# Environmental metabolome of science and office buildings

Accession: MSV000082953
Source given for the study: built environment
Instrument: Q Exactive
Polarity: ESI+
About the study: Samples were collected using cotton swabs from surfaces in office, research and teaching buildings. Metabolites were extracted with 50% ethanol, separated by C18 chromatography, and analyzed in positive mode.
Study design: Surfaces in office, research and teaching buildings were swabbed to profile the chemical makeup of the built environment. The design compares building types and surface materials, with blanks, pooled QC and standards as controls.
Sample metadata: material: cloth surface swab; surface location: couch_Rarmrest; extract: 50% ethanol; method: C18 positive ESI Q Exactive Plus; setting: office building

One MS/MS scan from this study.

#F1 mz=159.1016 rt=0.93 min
153.9559=14 / 146.9613=25 / 142.0962=4 / 142.0851=5 / 141.9584=5 / 141.0909=85 [C8H13O2+ loss of H2O] / 135.9700=6 / 135.9454=12 /
131.9742=39 / 128.9507=22 / 125.9610=8 / 125.0027=5 / 124.0519=6 / 123.0804=21 [C8H11O+ loss of 2 H2O] / 117.9594=11 / 115.0465=11 /
114.0914=18 / 113.9637=53 / 113.0960=7 [C7H13O+ loss of CH2O2] / 113.0597=9 [C6H9O2+ loss of C2H6O] / 108.9583=4 / 99.0804=22 [C6H11O+ loss of C2H4O2] / 99.0441=8 [C5H7O2+ loss of C3H8O] / 98.0681=6 /
97.0648=100 [C6H9O+ loss of C2H6O2] / 95.0855=37 [C7H11+ loss of CH2O2 + H2O] / 90.9477=13 / 88.9683=6 / 85.0284=5 [C4H5O2+ loss of C4H10O] / 81.0699=21 [C6H9+ loss of C2H6O3] / 72.9371=11 / 72.0808=6 /
71.0492=7 [C4H7O+ loss of C4H8O2] / 69.0700=4 [C5H9+ loss of C3H6O3] / 67.0543=4 / 55.9347=22
Assignment: Ion C8H15O3+, likely [M+H]+ of C8H14O3; structure open.
